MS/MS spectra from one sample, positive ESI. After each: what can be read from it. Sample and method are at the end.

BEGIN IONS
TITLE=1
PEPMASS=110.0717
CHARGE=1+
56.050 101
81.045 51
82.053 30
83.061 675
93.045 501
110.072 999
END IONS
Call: Composition C5H8N3+; not identified further. May be an in-source fragment. Confidence 1.00. Retention 662 s. Energy setting: 30.
Peak formulas, by exact mass: 56.050 C3H6N+ (C2H2N2 lost) | 81.045 C4H5N2+ (CH3N lost) | 83.061 C4H7N2+ (HCN lost) | 93.045 C5H5N2+ (NH3 lost) | 110.072 precursor

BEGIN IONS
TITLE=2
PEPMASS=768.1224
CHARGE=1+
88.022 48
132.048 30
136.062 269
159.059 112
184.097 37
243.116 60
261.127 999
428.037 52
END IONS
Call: Level 2: Coenzyme a | C21H36N7O16P3S | [M+H]+ | CC(C)(COP(=O)(O)OP(=O)(O)OCC1OC(n2cnc3c(N)ncnc32)C(O)C1OP(=O)(O)O)C(O)C(=O)NCCC(=O)NCCS. Class: Nucleosides, nucleotides, and analogues > Purine nucleotides. Retention 646 s. Energy setting: 30.
Peak formulas, by exact mass: 88.022 C3H6NS+ | 132.048 C5H10NOS+ from *CCC(=O)NCCS | 159.059 C6H11N2OS+

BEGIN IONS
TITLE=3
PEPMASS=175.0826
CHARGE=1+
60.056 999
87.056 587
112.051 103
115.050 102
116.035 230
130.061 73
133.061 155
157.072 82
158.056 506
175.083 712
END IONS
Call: Ion C5H11N4O3+, likely [M+H]+ of C5H10N4O3; structure open. Likely class: Carboxylic acids and derivatives. Confidence 0.99. Retention 653 s. Energy setting: 30.
Structure candidates for C5H10N4O3 [M+H]+, most likely first: 14% N=C(N)NC(CC(N)=O)C(=O)O (in silico) | 8% N=C(N)NC(=O)CC(N)C(=O)O (in silico) | 78% not listed
Peak formulas, by exact mass: 87.056 C3H7N2O+ (C2H4N2O2 lost) | 112.051 C4H6N3O+ (CH5NO2 lost) | 115.050 C4H7N2O2+ (CH4N2O lost) | 116.035 C4H6NO3+ (CH5N3 lost) | 130.061 C4H8N3O2+ (CH3NO lost) | 133.061 C4H9N2O3+ (CH2N2 lost) | 157.072 C5H9N4O2+ (H2O lost) | 158.056 C5H8N3O3+ (NH3 lost) | 175.083 precursor

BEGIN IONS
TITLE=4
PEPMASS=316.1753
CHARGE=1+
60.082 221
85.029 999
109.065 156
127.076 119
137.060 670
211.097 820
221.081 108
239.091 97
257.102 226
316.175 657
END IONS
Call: acylcarnitine; CAR 8:2;O2; C15H25NO6; [M+H]+. Retention 650 s. Energy setting: 30.
Peak formulas, by exact mass: 60.082 C3H10N+ | 85.029 C4H5O2+ | 109.065 C7H9O+ | 127.076 C7H11O2+ (C8H15NO4 lost) | 137.060 C8H9O2+ (C7H17NO4 lost) | 211.097 C11H15O4+ (C4H11NO2 lost) | 221.081 C12H13O4+ (C3H13NO2 lost) | 316.175 precursor

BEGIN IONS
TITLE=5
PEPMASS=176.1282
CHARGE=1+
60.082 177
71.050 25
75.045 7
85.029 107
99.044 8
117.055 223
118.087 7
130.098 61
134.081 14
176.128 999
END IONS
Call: Composition C8H18NO3+; not identified further. Confidence 1.00. Retention 647 s. Energy setting: 30.
Peak formulas, by exact mass: 60.082 C3H10N+ (C5H8O3 lost) | 71.050 C4H7O+ (C4H11NO2 lost) | 85.029 C4H5O2+ (C4H13NO lost) | 117.055 C5H9O3+ (C3H9N lost) | 134.081 C5H12NO3+ (C3H6 lost) | 176.128 precursor

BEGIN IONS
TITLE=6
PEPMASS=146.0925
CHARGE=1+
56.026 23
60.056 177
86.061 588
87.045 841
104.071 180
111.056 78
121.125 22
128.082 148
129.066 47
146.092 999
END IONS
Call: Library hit: 4-guanidinobutanoic acid; C5H11N3O2; [M+H]+; C(=O)(O)CCCNC(=N)N. Belongs to Organic acids and derivatives > Carboxylic acids and derivatives. Retention 649 s. Energy setting: 30.
Peak formulas, by exact mass: 86.061 C4H8NO+ (CH4N2O lost) | 87.045 C4H7O2+ from *CCCC(=O)O | 104.071 C4H10NO2+ (CH2N2 lost) | 111.056 C5H7N2O+ (H2O + NH3 lost) | 128.082 C5H10N3O+ (H2O lost) | 129.066 C5H9N2O2+ (NH3 lost) | 146.092 precursor

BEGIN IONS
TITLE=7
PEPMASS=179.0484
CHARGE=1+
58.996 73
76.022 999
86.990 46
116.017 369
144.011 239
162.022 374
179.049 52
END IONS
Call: Neutral formula C5H10N2O3S ([M+H]+); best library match Cys-gly, SMILES NC(CS)C(O)=NCC(=O)O. Compound class: Organic acids and derivatives > Carboxylic acids and derivatives. Retention 642 s. Energy setting: 30.
Peak formulas, by exact mass: 58.996 C2H3S+ (C3H8N2O3 lost) | 76.022 C2H6NS+ (C3H5NO3 lost) | 86.990 C3H3OS+ (C2H8N2O2 lost) | 116.017 C4H6NOS+ (CH5NO2 lost) | 144.011 C5H6NO2S+ (H2O + NH3 lost) | 162.022 C5H8NO3S+ (NH3 lost) | 179.049 precursor

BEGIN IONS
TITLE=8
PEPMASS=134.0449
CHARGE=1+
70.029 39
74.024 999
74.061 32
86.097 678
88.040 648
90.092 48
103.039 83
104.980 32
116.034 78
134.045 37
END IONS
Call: [M+H]+ of C4H7NO4: Aspartic acid, NC(CC(=O)O)C(=O)O. Likely class: Carboxylic acids and derivatives. Confidence 0.96. Retention 653 s. Energy setting: 30.
Structure candidates for C4H7NO4 [M+H]+, most likely first: 96% Aspartic acid, NC(CC(=O)O)C(=O)O | 4% not listed
Peak formulas, by exact mass: 74.024 C2H4NO2+ (C2H4O2 lost) | 88.040 C3H6NO2+ (CH2O2 lost) | 116.034 C4H6NO3+ (H2O lost) | 134.045 precursor

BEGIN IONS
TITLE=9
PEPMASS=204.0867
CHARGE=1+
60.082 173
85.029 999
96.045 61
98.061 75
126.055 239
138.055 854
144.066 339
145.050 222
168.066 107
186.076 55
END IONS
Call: Composition C8H14NO5+; not identified further. Likely class: Organooxygen compounds. May be an in-source fragment. Confidence 1.00. Retention 641 s. Energy setting: 30.
Peak formulas, by exact mass: 60.082 C3H10N+ (C5H4O5 lost) | 85.029 C4H5O2+ (C4H9NO3 lost) | 96.045 C5H6NO+ (C3H8O4 lost) | 98.061 C5H8NO+ (C3H6O4 lost) | 126.055 C6H8NO2+ (C2H6O3 lost) | 138.055 C7H8NO2+ (CH6O3 lost) | 144.066 C6H10NO3+ (C2H4O2 lost) | 145.050 C6H9O4+ (C2H5NO lost) | 168.066 C8H10NO3+ (2 H2O lost) | 186.076 C8H12NO4+ (H2O lost)

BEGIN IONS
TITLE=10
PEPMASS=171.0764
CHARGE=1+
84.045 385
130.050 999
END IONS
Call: Composition C7H11N2O3+; not identified further. Confidence 0.99. Retention 645 s. Energy setting: 30.
Peak formulas, by exact mass: 84.045 C4H6NO+ (C3H5NO2 lost) | 130.050 C5H8NO3+ (C2H3N lost)

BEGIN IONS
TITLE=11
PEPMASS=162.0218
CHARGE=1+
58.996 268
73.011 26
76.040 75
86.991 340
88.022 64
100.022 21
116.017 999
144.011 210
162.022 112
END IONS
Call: Composition C5H8NO3S+; not identified further. Likely class: Carboxylic acids and derivatives. Confidence 1.00. Retention 644 s. Energy setting: 30.
Peak formulas, by exact mass: 58.996 C2H3S+ (C3H5NO3 lost) | 76.040 C2H6NO2+ (C3H2OS lost) | 86.991 C3H3OS+ (C2H5NO2 lost) | 88.022 C3H6NS+ (C2H2O3 lost) | 116.017 C4H6NOS+ (CH2O2 lost) | 144.011 C5H6NO2S+ (H2O lost) | 162.022 precursor

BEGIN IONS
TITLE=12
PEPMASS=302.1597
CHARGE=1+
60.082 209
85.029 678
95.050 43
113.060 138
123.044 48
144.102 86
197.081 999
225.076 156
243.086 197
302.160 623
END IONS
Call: CAR 7:2;O2, C14H23NO6, [M+H]+; acylcarnitine by its class-specific fragments. Retention 657 s. Energy setting: 30.
Peak formulas, by exact mass: 60.082 C3H10N+ | 85.029 C4H5O2+ | 95.050 C6H7O+ | 113.060 C6H9O2+ (C8H15NO4 lost) | 123.044 C7H7O2+ (C7H17NO4 lost) | 144.102 C7H14NO2+ (C7H10O4 lost) | 197.081 C10H13O4+ (C4H11NO2 lost) | 225.076 C11H13O5+ (C3H11NO lost) | 243.086 C11H15O6+ (C3H9N lost) | 302.160 precursor

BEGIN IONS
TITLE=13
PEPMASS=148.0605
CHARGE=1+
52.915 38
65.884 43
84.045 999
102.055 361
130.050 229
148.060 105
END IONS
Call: Composition C5H10NO4+; not identified further. Likely class: Carboxylic acids and derivatives. Confidence 1.00. Retention 652 s. Energy setting: 30.
Peak formulas, by exact mass: 84.045 C4H6NO+ (CH2O2 + H2O lost) | 102.055 C4H8NO2+ (CH2O2 lost) | 130.050 C5H8NO3+ (H2O lost) | 148.060 precursor

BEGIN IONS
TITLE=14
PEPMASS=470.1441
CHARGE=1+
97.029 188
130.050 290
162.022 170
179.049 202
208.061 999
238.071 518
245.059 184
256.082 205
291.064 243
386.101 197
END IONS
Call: Ion C16H28N3O11S+, likely [M+H]+ of C16H27N3O11S; structure open. Likely class: Carboxylic acids and derivatives. Confidence 0.92. Retention 643 s. Energy setting: 30.
Structure candidates for C16H27N3O11S [M+H]+, most likely first: 7% O=C(O)CNC(=O)C(CS)NC(=O)CCC(NCC(=O)C(O)C(O)C(O)CO)C(=O)O (in silico) | 6% O=CC(NC(CCC(=O)NC(CS)C(=O)NCC(=O)O)C(=O)O)C(O)C(O)C(O)CO (in silico) | 87% not listed
Peak formulas, by exact mass: 97.029 C5H5O2+ | 130.050 C5H8NO3+ | 208.061 C10H10NO4+ | 238.071 C11H12NO5+

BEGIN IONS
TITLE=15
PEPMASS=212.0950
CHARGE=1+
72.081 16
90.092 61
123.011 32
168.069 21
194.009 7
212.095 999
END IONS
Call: Composition C7H18NO4S+; not identified further. Likely class: Organic sulfonic acids and derivatives. Confidence 1.00. Retention 656 s. Energy setting: 30.
Structure candidates for C7H17NO4S [M+H]+, most likely first: 30% C[N+](C)(CCO)CCCS(=O)(=O)[O-] | 70% not listed
Peak formulas, by exact mass: 72.081 C4H10N+ (C3H8O4S lost) | 90.092 C4H12NO+ (C3H6O3S lost) | 123.011 C3H7O3S+ (C4H11NO lost) | 168.069 C5H14NO3S+ (C2H4O lost) | 212.095 precursor

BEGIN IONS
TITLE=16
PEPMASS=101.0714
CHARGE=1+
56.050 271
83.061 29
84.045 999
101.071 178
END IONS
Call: Composition C4H9N2O+; not identified further. Confidence 1.00. Retention 642 s. Energy setting: 30.
Peak formulas, by exact mass: 56.050 C3H6N+ (CH3NO lost) | 84.045 C4H6NO+ (NH3 lost) | 101.071 precursor

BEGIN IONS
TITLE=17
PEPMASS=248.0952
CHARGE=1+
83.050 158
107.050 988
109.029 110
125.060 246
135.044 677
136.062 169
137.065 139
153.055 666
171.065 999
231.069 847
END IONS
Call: Composition C10H18NO4S+; not identified further. Confidence 0.99. Retention 660 s. Energy setting: 30.
Peak formulas, by exact mass: 83.050 C5H7O+ (C5H11NO3S lost) | 107.050 C7H7O+ (C3H11NO3S lost) | 109.029 C6H5O2+ (C4H13NO2S lost) | 125.060 C7H9O2+ (C3H9NO2S lost) | 135.044 C8H7O2+ (C2H11NO2S lost) | 153.055 C8H9O3+ (C2H9NOS lost) | 171.065 C8H11O4+ (C2H7NS lost) | 231.069 C10H15O4S+ (NH3 lost)

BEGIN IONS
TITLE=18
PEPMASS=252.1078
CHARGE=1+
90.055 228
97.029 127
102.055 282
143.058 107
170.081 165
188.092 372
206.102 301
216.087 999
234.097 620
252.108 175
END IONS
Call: Ion C9H18NO7+, likely [M+H]+ of C9H17NO7; structure open. Likely class: Carboxylic acids and derivatives. Confidence 0.97. Retention 650 s. Energy setting: 30.
Structure candidates for C9H17NO7 [M+H]+, most likely first: 17% N-(1-Deoxy-1-fructosyl)alanine, CC(NCC1(O)OC(CO)C(O)C1O)C(=O)O | 11% N-(1-deoxy-fructopyranos-1-yl)-alanine betaine, CC(NCC1(O)OCC(O)C(O)C1O)C(=O)O | 6% CC(NCC(=O)C(O)C(O)C(O)CO)C(=O)O | 4% CC(NC(C=O)C(O)C(O)C(O)CO)C(=O)O | 4% CC(NC1(CO)OCC(O)C(O)C1O)C(=O)O | 58% not listed
Peak formulas, by exact mass: 90.055 C3H8NO2+ (C6H10O5 lost) | 97.029 C5H5O2+ (C4H13NO5 lost) | 102.055 C4H8NO2+ (C5H10O5 lost) | 170.081 C8H12NO3+ (CH6O4 lost) | 188.092 C8H14NO4+ (CH2O2 + H2O lost) | 206.102 C8H16NO5+ (CH2O2 lost) | 216.087 C9H14NO5+ (2 H2O lost) | 234.097 C9H16NO6+ (H2O lost) | 252.108 precursor

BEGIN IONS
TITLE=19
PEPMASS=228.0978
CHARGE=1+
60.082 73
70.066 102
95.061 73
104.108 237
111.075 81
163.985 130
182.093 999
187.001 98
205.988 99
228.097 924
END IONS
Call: Ion C9H14N3O4+, likely [M+H]+ of C9H13N3O4; structure open. Likely class: Carboxylic acids and derivatives. Confidence 0.97. Retention 657 s. Energy setting: 30.
Structure candidates for C9H13N3O4 [M+H]+, most likely first: 31% O=C(O)CC(NCCc1c[nH]cn1)C(=O)O | 8% O=C(O)CCNC(Cc1cnc[nH]1)C(=O)O (in silico) | 4% COCC(=O)NC(Cc1cnc[nH]1)C(=O)O | 57% not listed
Peak formulas, by exact mass: 60.082 C3H10N+ (C6H4N2O4 lost) | 70.066 C4H8N+ (C5H6N2O4 lost) | 95.061 C5H7N2+ (C4H7NO4 lost) | 182.093 C8H12N3O2+ (CH2O2 lost) | 228.097 precursor

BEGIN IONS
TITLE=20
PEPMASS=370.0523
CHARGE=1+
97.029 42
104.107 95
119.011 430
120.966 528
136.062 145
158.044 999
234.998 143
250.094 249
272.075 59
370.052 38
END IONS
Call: C10H14N5O7P, seen as [M+Na]+. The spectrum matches adenosine 5'-monophosphate, Nc1ncnc2c1ncn2C1OC(COP(=O)(O)O)C(O)C1O (MSI level 2). Compound class: Purine nucleotides. Retention 660 s. Energy setting: 30.
Peak formulas, by exact mass: 97.029 C5H5O2+ | 119.011 C5H4NaO2+ | 370.052 precursor

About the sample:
Organism or sample type: Mus musculus
Instrument: Thermo Q Exactive HF-X Orbitrap
Study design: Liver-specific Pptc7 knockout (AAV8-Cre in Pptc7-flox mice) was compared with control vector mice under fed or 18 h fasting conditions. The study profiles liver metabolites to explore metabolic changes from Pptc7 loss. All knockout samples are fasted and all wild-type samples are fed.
Extract: acetonitrile/methanol/water 4/4/2
Material: Liver
Genotype: wild type
Treatment: fed (control)
Method: HILIC positive mode
Study: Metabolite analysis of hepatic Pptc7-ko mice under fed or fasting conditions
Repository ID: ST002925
